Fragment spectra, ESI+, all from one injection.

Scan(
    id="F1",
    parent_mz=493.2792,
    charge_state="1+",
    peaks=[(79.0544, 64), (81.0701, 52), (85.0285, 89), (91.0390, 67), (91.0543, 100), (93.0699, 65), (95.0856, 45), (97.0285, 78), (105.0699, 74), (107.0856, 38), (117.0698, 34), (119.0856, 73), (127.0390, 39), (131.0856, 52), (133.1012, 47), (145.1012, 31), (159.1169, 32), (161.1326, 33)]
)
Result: Ion formula C27H41O8+; adduct and structure open. Estimated probability 0.97. Retention time: 579 s.
Assigned peaks: m/z 79.0544 C6H7+ | m/z 81.0701 C6H9+ | m/z 85.0285 C4H5O2+ | m/z 91.0390 C3H7O3+ | m/z 91.0543 C7H7+ | m/z 93.0699 C7H9+ | m/z 95.0856 C7H11+ | m/z 97.0285 C5H5O2+ | m/z 105.0699 C8H9+ | m/z 107.0856 C8H11+ | m/z 117.0698 C9H9+ | m/z 119.0856 C9H11+ | m/z 127.0390 C6H7O3+ | m/z 131.0856 C10H11+ | m/z 159.1169 C12H15+ | m/z 161.1326 C12H17+

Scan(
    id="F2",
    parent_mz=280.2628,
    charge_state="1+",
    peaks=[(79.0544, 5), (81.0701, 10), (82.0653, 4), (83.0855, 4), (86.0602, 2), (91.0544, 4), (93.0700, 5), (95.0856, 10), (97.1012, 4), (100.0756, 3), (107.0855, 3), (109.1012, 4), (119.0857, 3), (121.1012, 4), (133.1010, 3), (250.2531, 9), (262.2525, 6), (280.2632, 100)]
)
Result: Ion formula C18H34NO+; adduct and structure open. Estimated probability 0.98. Retention time: 583 s.
Assigned peaks: m/z 79.0544 C6H7+ | m/z 81.0701 C6H9+ | m/z 82.0653 C5H8N+ | m/z 83.0855 C6H11+ | m/z 86.0602 C4H8NO+ | m/z 91.0544 C7H7+ | m/z 93.0700 C7H9+ | m/z 95.0856 C7H11+ | m/z 97.1012 C7H13+ | m/z 100.0756 C5H10NO+ | m/z 107.0855 C8H11+ | m/z 109.1012 C8H13+ | m/z 119.0857 C9H11+ | m/z 121.1012 C9H13+ | m/z 250.2531 C17H32N+ (loss of CH2O) | m/z 262.2525 C18H32N+ (loss of H2O) | m/z 280.2632 precursor

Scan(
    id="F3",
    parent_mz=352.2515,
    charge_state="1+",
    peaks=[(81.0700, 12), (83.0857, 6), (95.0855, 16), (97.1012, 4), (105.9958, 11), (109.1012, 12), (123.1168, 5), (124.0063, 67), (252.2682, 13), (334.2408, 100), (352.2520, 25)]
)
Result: Ion C17H38NO4S+, likely [M+H]+ of C17H37NO4S; structure open. Estimated probability 0.99. Retention time: 584 s.
Possible structures for C17H37NO4S [M+H]+ (probability): 0.30 Capnine, CC(C)CCCCCCCCCCCC(O)C(N)CS(=O)(=O)O | 0.08 CCCCCCCCCCCCCCC(O)C(N)CS(=O)(=O)O (in silico) | 0.62 other
Assigned peaks: m/z 81.0700 C6H9+ | m/z 83.0857 C6H11+ | m/z 95.0855 C7H11+ | m/z 97.1012 C7H13+ | m/z 105.9958 C2H4NO2S+ | m/z 109.1012 C8H13+ | m/z 123.1168 C9H15+ | m/z 124.0063 C2H6NO3S+ | m/z 252.2682 C17H34N+ (loss of H4O4S) | m/z 334.2408 C17H36NO3S+ (loss of H2O) | m/z 352.2520 precursor

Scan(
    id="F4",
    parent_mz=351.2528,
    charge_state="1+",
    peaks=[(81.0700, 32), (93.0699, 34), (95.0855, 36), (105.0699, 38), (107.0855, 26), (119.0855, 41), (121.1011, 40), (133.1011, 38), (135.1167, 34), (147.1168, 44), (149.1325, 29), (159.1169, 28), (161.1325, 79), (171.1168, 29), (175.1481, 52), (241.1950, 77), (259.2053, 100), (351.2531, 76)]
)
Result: Ion formula C21H35O4+; adduct and structure open. Estimated probability 1.00. Retention time: 587 s.
Assigned peaks: m/z 81.0700 C6H9+ | m/z 93.0699 C7H9+ | m/z 95.0855 C7H11+ | m/z 105.0699 C8H9+ | m/z 107.0855 C8H11+ | m/z 119.0855 C9H11+ | m/z 121.1011 C9H13+ | m/z 135.1167 C10H15+ | m/z 147.1168 C11H15+ | m/z 149.1325 C11H17+ | m/z 159.1169 C12H15+ | m/z 161.1325 C12H17+ | m/z 171.1168 C13H15+ | m/z 175.1481 C13H19+ | m/z 241.1950 C18H25+ | m/z 259.2053 C18H27O+ (loss of C3H8O3) | m/z 351.2531 precursor

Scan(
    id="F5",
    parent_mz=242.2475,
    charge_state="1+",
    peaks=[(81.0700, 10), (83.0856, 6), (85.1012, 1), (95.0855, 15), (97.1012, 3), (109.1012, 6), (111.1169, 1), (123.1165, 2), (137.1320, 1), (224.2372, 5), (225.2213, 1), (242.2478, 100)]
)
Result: Ion C15H32NO+, likely [M+H]+ of C15H31NO; structure open. Estimated probability 0.95. Retention time: 589 s.
Possible structures for C15H31NO [M+H]+ (probability): 0.31 2-aminopentadec-4-en-1-ol, CCCCCCCCCCC=CCC(N)CO | 0.20 15-aminopentadecan-2-one, CC(=O)CCCCCCCCCCCCCN | 0.49 other
Assigned peaks: m/z 81.0700 C6H9+ | m/z 83.0856 C6H11+ | m/z 85.1012 C6H13+ | m/z 95.0855 C7H11+ | m/z 97.1012 C7H13+ | m/z 109.1012 C8H13+ | m/z 111.1169 C8H15+ | m/z 123.1165 C9H15+ | m/z 224.2372 C15H30N+ (loss of H2O) | m/z 225.2213 C15H29O+ (loss of NH3) | m/z 242.2478 precursor

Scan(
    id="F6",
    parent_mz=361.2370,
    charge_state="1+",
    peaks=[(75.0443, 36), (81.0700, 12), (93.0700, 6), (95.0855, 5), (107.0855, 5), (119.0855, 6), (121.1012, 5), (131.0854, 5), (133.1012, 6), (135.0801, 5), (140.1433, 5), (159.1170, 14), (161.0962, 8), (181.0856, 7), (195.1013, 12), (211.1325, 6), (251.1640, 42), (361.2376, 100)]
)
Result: Ion formula C22H33O4+; adduct and structure open. Estimated probability 0.99. Retention time: 591 s.
Assigned peaks: m/z 75.0443 C3H7O2+ | m/z 81.0700 C6H9+ | m/z 93.0700 C7H9+ | m/z 95.0855 C7H11+ | m/z 107.0855 C8H11+ | m/z 119.0855 C9H11+ | m/z 121.1012 C9H13+ | m/z 131.0854 C10H11+ | m/z 135.0801 C9H11O+ | m/z 159.1170 C12H15+ | m/z 161.0962 C11H13O+ | m/z 181.0856 C10H13O3+ | m/z 195.1013 C11H15O3+ | m/z 211.1325 C12H19O3+ | m/z 251.1640 C15H23O3+ | m/z 361.2376 precursor

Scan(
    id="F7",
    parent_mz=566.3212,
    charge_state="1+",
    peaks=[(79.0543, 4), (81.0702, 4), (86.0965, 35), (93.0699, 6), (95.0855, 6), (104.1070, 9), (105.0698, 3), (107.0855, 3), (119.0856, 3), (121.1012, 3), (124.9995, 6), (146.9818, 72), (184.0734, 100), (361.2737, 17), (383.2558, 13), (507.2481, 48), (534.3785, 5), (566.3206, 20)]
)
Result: Ion formula C28H50NNaO7P+; adduct and structure open. Likely class: Glycerophospholipids. Estimated probability 0.95. Retention time: 593 s.
Assigned peaks: m/z 79.0543 C6H7+ | m/z 81.0702 C6H9+ | m/z 86.0965 C5H12N+ | m/z 93.0699 C7H9+ | m/z 95.0855 C7H11+ | m/z 104.1070 C5H14NO+ | m/z 146.9818 C2H5NaO4P+ | m/z 361.2737 C23H37O3+ | m/z 507.2481 C25H41NaO7P+ (loss of C3H9N) | m/z 566.3206 precursor

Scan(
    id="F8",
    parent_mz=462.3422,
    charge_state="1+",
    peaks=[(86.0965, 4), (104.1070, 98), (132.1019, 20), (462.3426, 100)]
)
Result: Ion formula C24H48NO7+; adduct and structure open. Estimated probability 0.90. Retention time: 596 s.
Assigned peaks: m/z 104.1070 C5H14NO+ | m/z 132.1019 C6H14NO2+ | m/z 462.3426 precursor

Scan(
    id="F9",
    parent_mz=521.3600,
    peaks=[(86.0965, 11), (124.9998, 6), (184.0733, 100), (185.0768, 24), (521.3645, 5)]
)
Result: Unassigned. Retention time: 597 s.

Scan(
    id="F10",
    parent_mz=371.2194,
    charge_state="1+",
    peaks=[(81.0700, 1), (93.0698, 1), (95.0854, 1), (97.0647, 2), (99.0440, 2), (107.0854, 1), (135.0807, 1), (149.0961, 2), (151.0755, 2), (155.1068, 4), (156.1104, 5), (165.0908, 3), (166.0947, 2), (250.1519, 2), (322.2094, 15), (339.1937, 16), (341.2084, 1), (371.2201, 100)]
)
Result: Ion C21H32NaO4+, likely [M+Na]+ of C21H32O4; structure open. Estimated probability 0.95. Retention time: 604 s.
Assigned peaks: m/z 81.0700 C6H9+ | m/z 93.0698 C7H9+ | m/z 95.0854 C7H11+ | m/z 97.0647 C6H9O+ | m/z 99.0440 C5H7O2+ | m/z 107.0854 C8H11+ | m/z 135.0807 C9H11O+ | m/z 149.0961 C10H13O+ | m/z 151.0755 C9H11O2+ | m/z 155.1068 C9H15O2+ | m/z 165.0908 C10H13O2+ | m/z 339.1937 C20H28NaO3+ (loss of CH4O) | m/z 341.2084 C20H30NaO3+ (loss of CH2O) | m/z 371.2201 precursor

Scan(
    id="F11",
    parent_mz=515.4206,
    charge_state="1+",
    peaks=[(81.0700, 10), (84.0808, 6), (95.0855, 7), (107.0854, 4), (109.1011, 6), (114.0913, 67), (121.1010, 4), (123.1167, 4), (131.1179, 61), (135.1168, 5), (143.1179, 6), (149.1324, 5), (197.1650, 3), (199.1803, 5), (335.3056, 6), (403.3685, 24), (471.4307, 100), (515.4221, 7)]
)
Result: Ion C32H55N2O3+, likely [M+H]+ of C32H54N2O3; structure open. Estimated probability 0.94. Retention time: 611 s.
Assigned peaks: m/z 81.0700 C6H9+ | m/z 84.0808 C5H10N+ | m/z 95.0855 C7H11+ | m/z 109.1011 C8H13+ | m/z 114.0913 C6H12NO+ | m/z 121.1010 C9H13+ | m/z 123.1167 C9H15+ | m/z 131.1179 C6H15N2O+ | m/z 135.1168 C10H15+ | m/z 143.1179 C7H15N2O+ | m/z 149.1324 C11H17+ | m/z 199.1803 C11H23N2O+ | m/z 335.3056 C21H39N2O+ | m/z 403.3685 C26H47N2O+ | m/z 471.4307 C31H55N2O+ (loss of CO2) | m/z 515.4221 precursor

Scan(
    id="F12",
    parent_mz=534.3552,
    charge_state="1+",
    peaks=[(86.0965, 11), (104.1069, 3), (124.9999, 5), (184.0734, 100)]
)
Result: Lipid: LPC 19:2 (C27H52NO7P, [M+H]+). Retention time: 611 s.
Assigned peaks: m/z 86.0965 C5H12N+ | m/z 124.9999 C2H6O4P+ | m/z 184.0734 C5H15NO4P+

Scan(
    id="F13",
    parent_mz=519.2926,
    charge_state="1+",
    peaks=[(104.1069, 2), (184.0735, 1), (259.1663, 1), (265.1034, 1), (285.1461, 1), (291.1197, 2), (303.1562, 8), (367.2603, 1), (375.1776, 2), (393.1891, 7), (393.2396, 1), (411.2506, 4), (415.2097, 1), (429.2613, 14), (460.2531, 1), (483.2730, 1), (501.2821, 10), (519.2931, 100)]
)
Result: Ion C27H44NaO8+, likely [M+Na]+ of C27H44O8; structure open. Estimated probability 0.98. Retention time: 617 s.
Assigned peaks: m/z 259.1663 C15H24NaO2+ | m/z 285.1461 C16H22NaO3+ | m/z 291.1197 C14H20NaO5+ | m/z 303.1562 C16H24NaO4+ | m/z 367.2603 C23H36NaO2+ | m/z 375.1776 C19H28NaO6+ | m/z 393.1891 C19H30NaO7+ | m/z 411.2506 C24H36NaO4+ | m/z 415.2097 C22H32NaO6+ | m/z 429.2613 C24H38NaO5+ (loss of C3H6O3) | m/z 501.2821 C27H42NaO7+ (loss of H2O) | m/z 519.2931 precursor

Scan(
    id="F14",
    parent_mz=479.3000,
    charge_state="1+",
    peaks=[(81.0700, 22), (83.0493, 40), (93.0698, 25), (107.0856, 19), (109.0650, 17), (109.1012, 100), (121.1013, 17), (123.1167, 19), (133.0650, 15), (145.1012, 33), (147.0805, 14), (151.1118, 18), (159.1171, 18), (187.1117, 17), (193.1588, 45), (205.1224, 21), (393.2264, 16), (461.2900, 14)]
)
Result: Ion formula C27H43O7+; adduct and structure open. Estimated probability 1.00. Retention time: 617 s.
Assigned peaks: m/z 81.0700 C6H9+ | m/z 83.0493 C5H7O+ | m/z 93.0698 C7H9+ | m/z 107.0856 C8H11+ | m/z 109.0650 C7H9O+ | m/z 109.1012 C8H13+ | m/z 121.1013 C9H13+ | m/z 123.1167 C9H15+ | m/z 133.0650 C9H9O+ | m/z 147.0805 C10H11O+ | m/z 151.1118 C10H15O+ | m/z 159.1171 C12H15+ | m/z 187.1117 C13H15O+ | m/z 193.1588 C13H21O+ | m/z 205.1224 C13H17O2+ | m/z 393.2264 C22H33O6+ (loss of C5H10O) | m/z 461.2900 C27H41O6+ (loss of H2O)

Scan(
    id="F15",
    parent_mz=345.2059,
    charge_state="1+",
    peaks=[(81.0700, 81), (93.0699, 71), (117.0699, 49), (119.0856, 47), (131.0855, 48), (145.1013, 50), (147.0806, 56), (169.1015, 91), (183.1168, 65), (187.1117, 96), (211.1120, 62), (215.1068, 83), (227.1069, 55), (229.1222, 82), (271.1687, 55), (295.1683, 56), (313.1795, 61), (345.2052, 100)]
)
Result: Ion formula C21H29O4+; adduct and structure open. Estimated probability 1.00. Retention time: 620 s.
Assigned peaks: m/z 81.0700 C6H9+ | m/z 93.0699 C7H9+ | m/z 117.0699 C9H9+ | m/z 119.0856 C9H11+ | m/z 131.0855 C10H11+ | m/z 147.0806 C10H11O+ | m/z 169.1015 C13H13+ | m/z 183.1168 C14H15+ | m/z 187.1117 C13H15O+ | m/z 211.1120 C15H15O+ | m/z 215.1068 C14H15O2+ | m/z 227.1069 C15H15O2+ | m/z 229.1222 C15H17O2+ | m/z 271.1687 C18H23O2+ (loss of C3H6O2) | m/z 295.1683 C20H23O2+ (loss of CH6O2) | m/z 313.1795 C20H25O3+ (loss of CH4O) | m/z 345.2052 precursor

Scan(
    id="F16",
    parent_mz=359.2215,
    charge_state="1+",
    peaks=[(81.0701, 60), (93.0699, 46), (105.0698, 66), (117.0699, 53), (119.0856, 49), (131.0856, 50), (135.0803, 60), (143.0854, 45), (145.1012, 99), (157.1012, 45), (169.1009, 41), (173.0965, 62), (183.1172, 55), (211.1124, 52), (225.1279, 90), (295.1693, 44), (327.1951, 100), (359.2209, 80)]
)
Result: Ion formula C22H31O4+; adduct and structure open. Estimated probability 1.00. Retention time: 629 s.
Assigned peaks: m/z 81.0701 C6H9+ | m/z 93.0699 C7H9+ | m/z 105.0698 C8H9+ | m/z 117.0699 C9H9+ | m/z 119.0856 C9H11+ | m/z 131.0856 C10H11+ | m/z 135.0803 C9H11O+ | m/z 143.0854 C11H11+ | m/z 157.1012 C12H13+ | m/z 169.1009 C13H13+ | m/z 173.0965 C12H13O+ | m/z 183.1172 C14H15+ | m/z 211.1124 C15H15O+ | m/z 225.1279 C16H17O+ | m/z 295.1693 C20H23O2+ (loss of C2H8O2) | m/z 327.1951 C21H27O3+ (loss of CH4O) | m/z 359.2209 precursor

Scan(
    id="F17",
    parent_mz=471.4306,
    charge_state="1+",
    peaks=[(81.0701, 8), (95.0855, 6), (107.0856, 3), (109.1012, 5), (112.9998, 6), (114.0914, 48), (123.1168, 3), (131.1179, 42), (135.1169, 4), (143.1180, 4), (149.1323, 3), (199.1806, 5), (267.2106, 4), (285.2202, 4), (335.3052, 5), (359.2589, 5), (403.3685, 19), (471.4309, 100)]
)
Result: Ion C31H55N2O+, likely [M+H]+ of C31H54N2O; structure open. Likely class: Prenol lipids. Estimated probability 0.96. Retention time: 630 s.
Possible structures for C31H54N2O [M+H]+ (probability): 0.10 CC(=O)NCCCCN(CC=C(C)C)CC=C(C)CCC=C(C)CCC=C(C)CCC=C(C)C (in silico) | 0.90 other
Assigned peaks: m/z 81.0701 C6H9+ | m/z 95.0855 C7H11+ | m/z 107.0856 C8H11+ | m/z 109.1012 C8H13+ | m/z 114.0914 C6H12NO+ | m/z 123.1168 C9H15+ | m/z 131.1179 C6H15N2O+ | m/z 135.1169 C10H15+ | m/z 143.1180 C7H15N2O+ | m/z 149.1323 C11H17+ | m/z 199.1806 C11H23N2O+ | m/z 285.2202 C20H29O+ | m/z 335.3052 C21H39N2O+ | m/z 403.3685 C26H47N2O+ (loss of C5H8) | m/z 471.4309 precursor

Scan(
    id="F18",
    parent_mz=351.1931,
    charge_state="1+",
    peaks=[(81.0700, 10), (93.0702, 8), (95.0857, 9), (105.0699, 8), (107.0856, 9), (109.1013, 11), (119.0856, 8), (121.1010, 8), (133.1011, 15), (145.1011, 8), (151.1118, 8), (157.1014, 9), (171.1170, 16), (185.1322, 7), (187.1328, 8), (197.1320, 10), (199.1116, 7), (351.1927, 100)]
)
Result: Ion formula C21H28NaO3+; adduct and structure open. This ion alone may not settle the call. Estimated probability 0.94. Retention time: 633 s.
Assigned peaks: m/z 81.0700 C6H9+ | m/z 93.0702 C7H9+ | m/z 95.0857 C7H11+ | m/z 105.0699 C8H9+ | m/z 107.0856 C8H11+ | m/z 109.1013 C8H13+ | m/z 119.0856 C9H11+ | m/z 121.1010 C9H13+ | m/z 151.1118 C10H15O+ | m/z 157.1014 C12H13+ | m/z 171.1170 C13H15+ | m/z 185.1322 C14H17+ | m/z 187.1328 C10H19O3+ | m/z 197.1320 C15H17+ | m/z 199.1116 C14H15O+ | m/z 351.1927 precursor

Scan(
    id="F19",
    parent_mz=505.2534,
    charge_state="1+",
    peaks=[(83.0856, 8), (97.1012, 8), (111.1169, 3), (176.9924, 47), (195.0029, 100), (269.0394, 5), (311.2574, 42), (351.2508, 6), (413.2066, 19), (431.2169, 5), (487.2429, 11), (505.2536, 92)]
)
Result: Ion formula C22H43NaO9P+; adduct and structure open. Estimated probability 0.99. Retention time: 635 s.
Assigned peaks: m/z 83.0856 C6H11+ | m/z 97.1012 C7H13+ | m/z 176.9924 C3H7NaO5P+ | m/z 195.0029 C3H9NaO6P+ | m/z 311.2574 C19H35O3+ | m/z 351.2508 C19H36NaO4+ | m/z 413.2066 C19H35NaO6P+ (loss of C3H8O3) | m/z 431.2169 C19H37NaO7P+ (loss of C3H6O2) | m/z 487.2429 C22H41NaO8P+ (loss of H2O) | m/z 505.2536 precursor

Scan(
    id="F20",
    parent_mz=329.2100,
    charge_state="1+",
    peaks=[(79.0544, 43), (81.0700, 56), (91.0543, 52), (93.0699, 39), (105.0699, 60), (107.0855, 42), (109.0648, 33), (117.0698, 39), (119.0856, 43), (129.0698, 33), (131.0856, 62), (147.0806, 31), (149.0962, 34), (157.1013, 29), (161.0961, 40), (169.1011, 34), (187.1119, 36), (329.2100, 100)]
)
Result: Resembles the [M+H]+ spectrum of 9-hydroxy-1,4a-dimethyl-7-propan-2-yl-2,3,4,9,10,10a-hexahydrophenanthrene-1-carboxylic acid (CC(C)c1ccc2c(c1)C(O)CC1C(C)(C(=O)O)CCCC21C, m/z 317.2111); the precursor differs by +C. So [M+H]+ of C21H28O3. The formula is firmer than the structure. Retention time: 639 s.
Assigned peaks: m/z 79.0544 C6H7+ | m/z 81.0700 C6H9+ | m/z 91.0543 C7H7+ | m/z 93.0699 C7H9+ | m/z 105.0699 C8H9+ | m/z 107.0855 C8H11+ | m/z 117.0698 C9H9+ | m/z 119.0856 C9H11+ | m/z 129.0698 C10H9+ | m/z 131.0856 C10H11+ | m/z 147.0806 C10H11O+ | m/z 149.0962 C10H13O+ | m/z 157.1013 C12H13+ | m/z 161.0961 C11H13O+ | m/z 169.1011 C13H13+ | m/z 187.1119 C13H15O+ | m/z 329.2100 precursor

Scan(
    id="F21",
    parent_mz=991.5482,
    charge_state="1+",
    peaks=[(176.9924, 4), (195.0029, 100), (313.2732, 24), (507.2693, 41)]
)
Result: Ion formula C44H90NaO18P2+; adduct and structure open. Estimated probability 0.91. Retention time: 644 s.
Assigned peaks: m/z 176.9924 C3H7NaO5P+ | m/z 195.0029 C3H9NaO6P+ | m/z 313.2732 C19H37O3+

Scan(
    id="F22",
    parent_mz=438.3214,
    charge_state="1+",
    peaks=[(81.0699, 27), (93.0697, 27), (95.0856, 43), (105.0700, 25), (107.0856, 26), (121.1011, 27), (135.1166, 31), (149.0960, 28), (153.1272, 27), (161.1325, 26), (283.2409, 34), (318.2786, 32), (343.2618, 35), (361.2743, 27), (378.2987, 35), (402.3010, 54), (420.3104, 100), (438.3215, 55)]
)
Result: Ion formula C25H44NO5+; adduct and structure open. Estimated probability 0.99. Retention time: 647 s.
Assigned peaks: m/z 81.0699 C6H9+ | m/z 93.0697 C7H9+ | m/z 95.0856 C7H11+ | m/z 105.0700 C8H9+ | m/z 107.0856 C8H11+ | m/z 121.1011 C9H13+ | m/z 135.1166 C10H15+ | m/z 149.0960 C10H13O+ | m/z 153.1272 C10H17O+ | m/z 161.1325 C12H17+ | m/z 318.2786 C21H36NO+ | m/z 361.2743 C23H37O3+ (loss of C2H7NO2) | m/z 402.3010 C25H40NO3+ (loss of 2 H2O) | m/z 420.3104 C25H42NO4+ (loss of H2O) | m/z 438.3215 precursor

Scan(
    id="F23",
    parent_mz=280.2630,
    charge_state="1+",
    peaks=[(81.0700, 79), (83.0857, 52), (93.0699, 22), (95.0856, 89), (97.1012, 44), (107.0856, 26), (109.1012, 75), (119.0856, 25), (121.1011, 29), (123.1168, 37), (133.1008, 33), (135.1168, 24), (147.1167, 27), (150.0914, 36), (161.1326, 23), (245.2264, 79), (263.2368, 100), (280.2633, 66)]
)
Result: Ion formula C18H34NO+; adduct and structure open. Estimated probability 1.00. Retention time: 655 s.
Assigned peaks: m/z 81.0700 C6H9+ | m/z 83.0857 C6H11+ | m/z 93.0699 C7H9+ | m/z 95.0856 C7H11+ | m/z 97.1012 C7H13+ | m/z 107.0856 C8H11+ | m/z 109.1012 C8H13+ | m/z 119.0856 C9H11+ | m/z 121.1011 C9H13+ | m/z 123.1168 C9H15+ | m/z 135.1168 C10H15+ | m/z 147.1167 C11H15+ | m/z 245.2264 C18H29+ (loss of H2O + NH3) | m/z 263.2368 C18H31O+ (loss of NH3) | m/z 280.2633 precursor

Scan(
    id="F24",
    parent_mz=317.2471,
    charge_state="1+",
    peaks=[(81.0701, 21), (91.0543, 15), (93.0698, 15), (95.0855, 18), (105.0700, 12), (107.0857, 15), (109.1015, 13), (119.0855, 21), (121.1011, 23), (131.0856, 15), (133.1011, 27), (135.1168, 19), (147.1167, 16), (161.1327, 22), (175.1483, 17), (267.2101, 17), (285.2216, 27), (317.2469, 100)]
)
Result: Ion formula C21H33O2+; adduct and structure open. Estimated probability 1.00. Retention time: 678 s.
Assigned peaks: m/z 81.0701 C6H9+ | m/z 91.0543 C7H7+ | m/z 93.0698 C7H9+ | m/z 95.0855 C7H11+ | m/z 105.0700 C8H9+ | m/z 107.0857 C8H11+ | m/z 109.1015 C8H13+ | m/z 119.0855 C9H11+ | m/z 121.1011 C9H13+ | m/z 131.0856 C10H11+ | m/z 135.1168 C10H15+ | m/z 147.1167 C11H15+ | m/z 161.1327 C12H17+ | m/z 175.1483 C13H19+ | m/z 267.2101 C20H27+ (loss of CH6O2) | m/z 285.2216 C20H29O+ (loss of CH4O) | m/z 317.2469 precursor

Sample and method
Source given for the study: environmental samples
Acquired on: Q Exactive
Preparation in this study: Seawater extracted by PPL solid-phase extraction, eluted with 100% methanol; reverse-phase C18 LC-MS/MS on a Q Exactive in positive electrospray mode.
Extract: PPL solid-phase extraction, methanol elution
Latitude and longitude as deposited: 34.85 N, 121.56 W
Material: seawater dissolved organic matter
Method: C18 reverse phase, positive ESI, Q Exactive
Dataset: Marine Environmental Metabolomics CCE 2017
